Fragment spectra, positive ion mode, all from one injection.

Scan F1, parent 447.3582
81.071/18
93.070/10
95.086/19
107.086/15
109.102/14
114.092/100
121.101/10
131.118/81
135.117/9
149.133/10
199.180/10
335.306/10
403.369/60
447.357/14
Ion C27H47N2O3+, likely [M+H]+ of C27H46N2O3; structure open. (p = 0.97). Observed at 9.6 min.
Peaks: 81.071 C6H9+; 93.070 C7H9+; 95.086 C7H11+; 107.086 C8H11+; 109.102 C8H13+; 114.092 C6H12NO+; 121.101 C9H13+; 131.118 C6H15N2O+; 135.117 C10H15+; 149.133 C11H17+; 199.180 C11H23N2O+; 335.306 C21H39N2O+; 447.357 C27H47N2O3+ (precursor)

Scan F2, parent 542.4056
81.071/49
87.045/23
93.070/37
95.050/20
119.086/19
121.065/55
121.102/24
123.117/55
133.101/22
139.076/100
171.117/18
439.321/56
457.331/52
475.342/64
Ion C30H56NO7+, likely [M+NH4]+ of C30H52O7; structure open. (p = 0.96). Observed at 9.3 min.
Peaks: 81.071 C6H9+; 87.045 C4H7O2+; 93.070 C7H9+; 95.050 C6H7O+; 119.086 C9H11+; 121.065 C8H9O+; 121.102 C9H13+; 123.117 C9H15+; 133.101 C10H13+; 139.076 C8H11O2+; 171.117 C13H15+; 439.321 C29H43O3+

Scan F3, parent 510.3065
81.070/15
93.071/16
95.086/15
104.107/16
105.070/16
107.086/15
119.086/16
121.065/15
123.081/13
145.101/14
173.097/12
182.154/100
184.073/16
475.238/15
Level 4: C27H44NO8+. Observed at 8.7 min.
Peaks: 81.070 C6H9+; 93.071 C7H9+; 95.086 C7H11+; 104.107 C5H14NO+; 105.070 C8H9+; 107.086 C8H11+; 119.086 C9H11+; 121.065 C8H9O+; 123.081 C8H11O+; 145.101 C11H13+; 173.097 C12H13O+; 182.154 C11H20NO+; 184.073 C9H12O4+•

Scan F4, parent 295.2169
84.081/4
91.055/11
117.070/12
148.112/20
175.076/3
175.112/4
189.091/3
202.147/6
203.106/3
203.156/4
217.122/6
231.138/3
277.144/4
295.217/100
Composition C20H27N2+; not identified further. (p = 0.99). Observed at 6.7 min.
Peaks: 84.081 C5H10N+; 91.055 C7H7+; 117.070 C9H9+; 148.112 C10H14N+; 202.147 C13H18N2+•; 203.156 C13H19N2+ loss of C7H8; 295.217 C20H27N2+ (precursor)

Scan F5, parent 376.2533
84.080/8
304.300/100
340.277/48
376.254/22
No annotation. Observed at 9.9 min.

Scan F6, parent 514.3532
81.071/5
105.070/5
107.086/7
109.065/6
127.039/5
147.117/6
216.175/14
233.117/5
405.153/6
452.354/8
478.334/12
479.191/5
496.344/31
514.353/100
Tentative composition C31H48NO5+. (p = 0.86). Observed at 8.2 min.
Peaks: 81.071 C6H9+; 105.070 C8H9+; 107.086 C8H11+; 109.065 C7H9O+; 127.039 C6H7O3+; 147.117 C11H15+; 216.175 C15H22N+; 233.117 C14H17O3+; 452.354 C30H46NO2+ loss of CH2O3; 478.334 C31H44NO3+ loss of 2 H2O; 496.344 C31H46NO4+ loss of H2O; 514.353 C31H48NO5+ (precursor)

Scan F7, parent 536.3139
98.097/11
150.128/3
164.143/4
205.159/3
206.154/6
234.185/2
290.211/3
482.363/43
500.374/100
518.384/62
Unknown. Observed at 9.6 min.

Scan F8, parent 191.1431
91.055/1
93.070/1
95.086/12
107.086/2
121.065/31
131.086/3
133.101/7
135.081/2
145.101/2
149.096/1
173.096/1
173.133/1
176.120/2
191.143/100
Level 3: related to the [M+H]+ ion of Cashmeran, CC1C(C)(C)C2=C(C(=O)CCC2)C1(C)C, with -CH4 (-16.0313 Da). So [M+H]+ of C13H18O. The link is tentative. Observed at 9.1 min.
Peaks: 91.055 C7H7+; 93.070 C7H9+ loss of C6H10O; 95.086 C7H11+ loss of C6H8O; 107.086 C8H11+ loss of C5H8O; 121.065 C8H9O+ loss of C5H10; 131.086 C10H11+ loss of C3H8O; 133.101 C10H13+ loss of C3H6O; 135.081 C9H11O+ loss of C4H8; 145.101 C11H13+ loss of C2H6O; 149.096 C10H13O+ loss of C3H6; 173.133 C13H17+ loss of H2O; 191.143 C13H19O+ (precursor)

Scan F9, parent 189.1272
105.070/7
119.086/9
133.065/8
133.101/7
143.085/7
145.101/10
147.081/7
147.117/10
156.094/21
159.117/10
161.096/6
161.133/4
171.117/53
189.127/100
Composition C13H17O+; not identified further. (p = 1.00). Observed at 9.8 min.
Peaks: 105.070 C8H9+ loss of C5H8O; 119.086 C9H11+ loss of C4H6O; 133.065 C9H9O+ loss of C4H8; 133.101 C10H13+ loss of C3H4O; 143.085 C11H11+ loss of C2H6O; 145.101 C11H13+ loss of C2H4O; 147.081 C10H11O+ loss of C3H6; 147.117 C11H15+ loss of C2H2O; 156.094 C12H12+•; 159.117 C12H15+ loss of CH2O; 161.096 C11H13O+ loss of C2H4; 161.133 C12H17+ loss of CO; 171.117 C13H15+ loss of H2O; 189.127 C13H17O+ (precursor)

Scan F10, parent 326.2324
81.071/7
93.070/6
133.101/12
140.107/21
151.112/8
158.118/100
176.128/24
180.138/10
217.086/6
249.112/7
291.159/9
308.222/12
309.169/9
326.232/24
Composition C18H32NO4+; not identified further. (p = 1.00). Observed at 8.3 min.
Peaks: 81.071 C6H9+; 93.070 C7H9+; 133.101 C10H13+; 140.107 C8H14NO+; 151.112 C10H15O+; 158.118 C8H16NO2+; 176.128 C8H18NO3+; 180.138 C11H18NO+; 326.232 C18H32NO4+ (precursor)

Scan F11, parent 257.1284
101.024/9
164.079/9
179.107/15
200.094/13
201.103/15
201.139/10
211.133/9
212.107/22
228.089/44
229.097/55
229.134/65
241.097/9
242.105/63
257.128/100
Composition C15H17N2O2+; not identified further. (p = 1.00). Observed at 7.3 min.
Peaks: 179.107 C11H15O2+ loss of C4H2N2; 200.094 C12H12N2O+•; 201.103 C12H13N2O+ loss of C3H4O; 201.139 C13H17N2+ loss of C2O2; 212.107 C14H14NO+ loss of CH3NO; 229.097 C13H13N2O2+ loss of C2H4; 229.134 C14H17N2O+ loss of CO; 241.097 C14H13N2O2+ loss of CH4; 242.105 C14H14N2O2+•; 257.128 C15H17N2O2+ (precursor)

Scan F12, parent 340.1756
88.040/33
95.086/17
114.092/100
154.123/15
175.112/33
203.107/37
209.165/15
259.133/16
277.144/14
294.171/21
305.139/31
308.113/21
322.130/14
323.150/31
No annotation. Observed at 5.2 min.

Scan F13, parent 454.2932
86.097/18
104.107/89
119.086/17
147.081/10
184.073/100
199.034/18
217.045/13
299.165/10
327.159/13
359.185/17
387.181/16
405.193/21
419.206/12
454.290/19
LPC 13:0, C21H44NO7P, [M+H]+; lysophosphatidylcholine by its class-specific fragments. Observed at 9.4 min.
Peaks: 86.097 C5H12N+; 104.107 C5H14NO+; 119.086 C9H11+; 147.081 C10H11O+; 184.073 C5H15NO4P+; 327.159 C13H28O7P+; 454.290 C21H45NO7P+ (precursor)

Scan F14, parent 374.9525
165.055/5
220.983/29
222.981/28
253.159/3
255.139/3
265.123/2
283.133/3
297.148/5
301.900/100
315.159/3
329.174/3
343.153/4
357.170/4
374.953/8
Not annotated. Observed at 9.0 min.

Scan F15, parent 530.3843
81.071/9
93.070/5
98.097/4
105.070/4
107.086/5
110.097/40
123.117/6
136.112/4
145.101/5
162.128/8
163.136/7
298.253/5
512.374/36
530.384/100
Composition C32H52NO5+; not identified further. (p = 1.00). Observed at 8.1 min.
Peaks: 81.071 C6H9+; 93.070 C7H9+; 98.097 C6H12N+; 105.070 C8H9+; 107.086 C8H11+; 110.097 C7H12N+; 123.117 C9H15+; 136.112 C9H14N+; 145.101 C11H13+; 162.128 C11H16N+; 163.136 C11H17N+•; 512.374 C32H50NO4+ loss of H2O; 530.384 C32H52NO5+ (precursor)

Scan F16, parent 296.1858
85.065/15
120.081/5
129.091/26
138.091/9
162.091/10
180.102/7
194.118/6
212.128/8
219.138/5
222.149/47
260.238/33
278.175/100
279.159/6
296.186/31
Composition C16H26NO4+; not identified further. (p = 1.00). Observed at 9.2 min.
Peaks: 85.065 C5H9O+; 120.081 C8H10N+; 129.091 C7H13O2+; 138.091 C8H12NO+; 162.091 C10H12NO+; 180.102 C10H14NO2+; 194.118 C11H16NO2+; 212.128 C11H18NO3+ loss of C5H8O; 219.138 C14H19O2+ loss of C2H7NO2; 222.149 C13H20NO2+ loss of C3H6O2; 278.175 C16H24NO3+ loss of H2O; 279.159 C16H23O4+ loss of NH3; 296.186 C16H26NO4+ (precursor)

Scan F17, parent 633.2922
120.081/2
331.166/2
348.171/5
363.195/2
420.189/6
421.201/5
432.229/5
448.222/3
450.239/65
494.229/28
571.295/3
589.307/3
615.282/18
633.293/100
Ion C34H41N4O8+, likely [M+H]+ of C34H40N4O8; structure open. (p = 0.96). Observed at 6.8 min.
Peaks: 348.171 C21H22N3O2+; 432.229 C26H30N3O3+; 450.239 C26H32N3O4+; 494.229 C27H32N3O6+; 571.295 C33H39N4O5+ loss of CH2O3; 615.282 C34H39N4O7+ loss of H2O; 633.293 C34H41N4O8+ (precursor)

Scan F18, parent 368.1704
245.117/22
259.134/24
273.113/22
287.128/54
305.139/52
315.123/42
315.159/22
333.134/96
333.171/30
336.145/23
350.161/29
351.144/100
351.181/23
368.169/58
No confident match or formula. Observed at 5.1 min.

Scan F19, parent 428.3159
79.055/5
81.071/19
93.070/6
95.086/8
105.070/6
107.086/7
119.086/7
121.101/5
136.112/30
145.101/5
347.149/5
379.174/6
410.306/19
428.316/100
Composition C27H42NO3+; not identified further. (p = 1.00). Observed at 9.6 min.
Peaks: 79.055 C6H7+; 81.071 C6H9+; 93.070 C7H9+; 95.086 C7H11+; 105.070 C8H9+; 107.086 C8H11+; 119.086 C9H11+; 121.101 C9H13+; 136.112 C9H14N+; 145.101 C11H13+; 410.306 C27H40NO2+ loss of H2O; 428.316 C27H42NO3+ (precursor)

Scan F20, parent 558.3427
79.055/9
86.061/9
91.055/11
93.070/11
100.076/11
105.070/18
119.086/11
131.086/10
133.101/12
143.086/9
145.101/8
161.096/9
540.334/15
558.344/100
Composition C32H48NO7+; not identified further. (p = 0.99). Observed at 7.6 min.
Peaks: 79.055 C6H7+; 86.061 C4H8NO+; 91.055 C7H7+; 93.070 C7H9+; 100.076 C5H10NO+; 105.070 C8H9+; 119.086 C9H11+; 131.086 C10H11+; 133.101 C10H13+; 143.086 C11H11+; 145.101 C11H13+; 161.096 C11H13O+; 540.334 C32H46NO6+ loss of H2O; 558.344 C32H48NO7+ (precursor)

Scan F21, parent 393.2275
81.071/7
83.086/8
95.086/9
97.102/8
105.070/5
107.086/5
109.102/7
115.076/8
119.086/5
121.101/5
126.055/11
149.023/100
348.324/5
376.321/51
Ion C22H33O6+, likely [M+H]+ of C22H32O6; structure open. (p = 0.98). Observed at 10.6 min.
Peaks: 81.071 C6H9+; 83.086 C6H11+; 95.086 C7H11+; 97.102 C7H13+; 105.070 C8H9+; 107.086 C8H11+; 109.102 C8H13+; 115.076 C6H11O2+; 119.086 C9H11+; 121.101 C9H13+; 149.023 C8H5O3+

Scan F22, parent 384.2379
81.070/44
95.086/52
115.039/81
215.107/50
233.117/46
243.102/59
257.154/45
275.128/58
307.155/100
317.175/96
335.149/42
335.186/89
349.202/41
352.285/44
Ion C20H34NO6+, likely [M+NH4]+ of C20H30O6; structure open. (p = 0.96). Observed at 9.8 min.
Peaks: 81.070 C6H9+; 95.086 C7H11+; 115.039 C5H7O3+; 257.154 C17H21O2+; 307.155 C17H23O5+ loss of C3H11NO; 317.175 C19H25O4+ loss of CH9NO2; 335.186 C19H27O5+ loss of CH7NO; 349.202 C20H29O5+ loss of H2O + NH3

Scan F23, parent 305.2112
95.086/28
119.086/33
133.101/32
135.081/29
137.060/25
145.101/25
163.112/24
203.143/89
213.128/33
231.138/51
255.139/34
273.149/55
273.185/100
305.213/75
Composition C19H29O3+; not identified further. (p = 1.00). Observed at 10.5 min.
Peaks: 95.086 C7H11+; 119.086 C9H11+; 133.101 C10H13+; 135.081 C9H11O+; 137.060 C8H9O2+; 145.101 C11H13+; 163.112 C11H15O+; 203.143 C14H19O+; 273.185 C18H25O2+ loss of CH4O; 305.213 C19H29O3+ (precursor)

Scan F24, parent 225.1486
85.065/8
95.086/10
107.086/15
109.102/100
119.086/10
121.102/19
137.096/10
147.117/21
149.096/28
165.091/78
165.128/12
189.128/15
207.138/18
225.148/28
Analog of 7-methylidene-10-oxo-4-propan-2-ylundec-5-enoic acid (C=C(C=CC(CCC(=O)O)C(C)C)CCC(C)=O); mass difference -28.0313, -C2H4. So [M+H]+ of C13H20O3. The link is tentative. Observed at 7.1 min.
Peaks: 85.065 C5H9O+; 95.086 C7H11+; 107.086 C8H11+; 109.102 C8H13+; 119.086 C9H11+; 121.102 C9H13+; 137.096 C9H13O+ loss of C4H8O2; 147.117 C11H15+ loss of C2H6O3; 149.096 C10H13O+ loss of C3H8O2; 165.091 C10H13O2+ loss of C3H8O; 165.128 C11H17O+ loss of C2H4O2; 189.128 C13H17O+ loss of 2 H2O; 207.138 C13H19O2+ loss of H2O; 225.148 C13H21O3+ (precursor)

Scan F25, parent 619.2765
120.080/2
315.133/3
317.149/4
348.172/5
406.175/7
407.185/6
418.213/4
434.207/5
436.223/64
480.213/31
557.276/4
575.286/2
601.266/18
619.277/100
Ion C33H39N4O8+, likely [M+H]+ of C33H38N4O8; structure open. Class: Tetrapyrroles and derivatives. (p = 0.93). Observed at 6.3 min.
Peaks: 348.172 C21H22N3O2+; 406.175 C20H26N2O7+•; 407.185 C23H25N3O4+•; 418.213 C25H28N3O3+; 436.223 C25H30N3O4+; 480.213 C26H30N3O6+; 601.266 C33H37N4O7+ loss of H2O; 619.277 C33H39N4O8+ (precursor)

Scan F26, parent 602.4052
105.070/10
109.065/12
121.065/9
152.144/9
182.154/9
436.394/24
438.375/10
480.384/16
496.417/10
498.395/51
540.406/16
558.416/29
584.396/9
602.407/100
Tentative composition C35H56NO7+. (p = 0.84). Observed at 8.8 min.
Peaks: 105.070 C8H9+; 109.065 C7H9O+; 121.065 C8H9O+; 152.144 C10H18N+; 182.154 C11H20NO+; 438.375 C30H48NO+; 480.384 C32H50NO2+; 496.417 C33H54NO2+; 498.395 C32H52NO3+; 540.406 C34H54NO4+ loss of CH2O3; 558.416 C34H56NO5+ loss of CO2; 584.396 C35H54NO6+ loss of H2O; 602.407 C35H56NO7+ (precursor)

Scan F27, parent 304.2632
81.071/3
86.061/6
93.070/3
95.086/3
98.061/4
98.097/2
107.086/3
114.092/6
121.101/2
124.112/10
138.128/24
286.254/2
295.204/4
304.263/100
Ion C20H34NO+, likely [M+H]+ of C20H33NO; structure open. (p = 0.80). Observed at 8.9 min.
Peaks: 81.071 C6H9+; 86.061 C4H8NO+; 93.070 C7H9+; 95.086 C7H11+; 98.061 C5H8NO+; 98.097 C6H12N+; 107.086 C8H11+; 114.092 C6H12NO+; 121.101 C9H13+; 124.112 C8H14N+; 138.128 C9H16N+; 286.254 C20H32N+ loss of H2O; 304.263 C20H34NO+ (precursor)

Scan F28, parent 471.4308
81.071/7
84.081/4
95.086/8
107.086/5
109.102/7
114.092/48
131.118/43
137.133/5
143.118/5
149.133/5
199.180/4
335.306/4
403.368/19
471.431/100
Ion C31H55N2O+, likely [M+H]+ of C31H54N2O; structure open. (p = 0.97). Observed at 10.3 min.
Chance of each structure for C31H54N2O [M+H]+: CC(=O)NCCCCN(CC=C(C)C)CC=C(C)CCC=C(C)CCC=C(C)CCC=C(C)C (in silico), p=0.10; none of these, p=0.90
Peaks: 81.071 C6H9+; 84.081 C5H10N+; 95.086 C7H11+; 107.086 C8H11+; 109.102 C8H13+; 114.092 C6H12NO+; 131.118 C6H15N2O+; 137.133 C10H17+; 143.118 C7H15N2O+; 149.133 C11H17+; 199.180 C11H23N2O+; 471.431 C31H55N2O+ (precursor)

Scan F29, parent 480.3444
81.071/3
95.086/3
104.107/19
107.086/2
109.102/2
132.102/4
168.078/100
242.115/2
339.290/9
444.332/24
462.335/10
Composition C24H51NO6P+; not identified further. (p = 1.00). Observed at 10.2 min.
Chance of each structure for C24H50NO6P [M+H]+: CCCCCCCCCCCCCCCC(=O)OCC(O)COP([O-])OCC[N+](C)(C)C, p=0.28; CCCCCCCCCCCCCCCC(=O)OCC(O)COP(=O)([O-])CC[N+](C)(C)C, p=0.07; none of these, p=0.65
Peaks: 104.107 C5H14NO+; 132.102 C6H14NO2+; 168.078 C5H15NO3P+; 339.290 C21H39O3+; 462.335 C24H49NO5P+ loss of H2O

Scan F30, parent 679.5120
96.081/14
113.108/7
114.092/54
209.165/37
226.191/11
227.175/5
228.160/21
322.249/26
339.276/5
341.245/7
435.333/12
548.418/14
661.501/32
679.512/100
Composition C36H67N6O6+; not identified further. (p = 0.90). Observed at 5.3 min.
Peaks: 96.081 C6H10N+; 113.108 C6H13N2+; 114.092 C6H12NO+; 209.165 C12H21N2O+; 227.175 C12H23N2O2+; 228.160 C12H22NO3+; 322.249 C18H32N3O2+; 548.418 C30H54N5O4+; 679.512 C36H67N6O6+ (precursor)

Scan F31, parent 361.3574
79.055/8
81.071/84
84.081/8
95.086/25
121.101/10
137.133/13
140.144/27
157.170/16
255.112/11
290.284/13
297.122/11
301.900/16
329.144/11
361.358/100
Ion C24H45N2+, likely [M+H]+ of C24H44N2; structure open. (p = 0.91). Observed at 8.2 min.
Chance of each structure for C24H44N2 [M+H]+: CC(C)=CCCC(C)=CCCC(C)=CCN(CC=C(C)C)CCCCN (in silico), p=0.21; none of these, p=0.79
Peaks: 79.055 C6H7+; 81.071 C6H9+; 84.081 C5H10N+; 95.086 C7H11+; 121.101 C9H13+; 137.133 C10H17+; 140.144 C9H18N+; 157.170 C9H21N2+; 361.358 C24H45N2+ (precursor)

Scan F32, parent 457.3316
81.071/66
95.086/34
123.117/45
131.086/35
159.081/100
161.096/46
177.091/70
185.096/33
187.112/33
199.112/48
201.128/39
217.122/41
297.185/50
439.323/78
Composition C29H45O4+; not identified further. (p = 1.00). Observed at 10.6 min.
Peaks: 81.071 C6H9+; 95.086 C7H11+; 123.117 C9H15+; 131.086 C10H11+; 159.081 C11H11O+; 161.096 C11H13O+; 177.091 C11H13O2+; 185.096 C13H13O+; 187.112 C13H15O+; 199.112 C14H15O+; 201.128 C14H17O+; 217.122 C14H17O2+; 439.323 C29H43O3+ loss of H2O

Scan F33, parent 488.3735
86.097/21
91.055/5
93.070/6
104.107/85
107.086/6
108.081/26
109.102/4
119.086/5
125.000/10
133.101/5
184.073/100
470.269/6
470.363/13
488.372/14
Precursor ion composition C30H50NO4+; no structure assigned. Observed at 8.8 min.
Peaks: 86.097 C5H12N+; 91.055 C7H7+; 93.070 C7H9+; 104.107 C5H14NO+; 107.086 C8H11+; 108.081 C7H10N+; 109.102 C8H13+; 119.086 C9H11+; 133.101 C10H13+; 184.073 C9H12O4+•; 470.363 C30H48NO3+ loss of H2O; 488.372 C30H50NO4+ (precursor)

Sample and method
Source given for the study: environmental samples
MS platform: Q Exactive
Sample: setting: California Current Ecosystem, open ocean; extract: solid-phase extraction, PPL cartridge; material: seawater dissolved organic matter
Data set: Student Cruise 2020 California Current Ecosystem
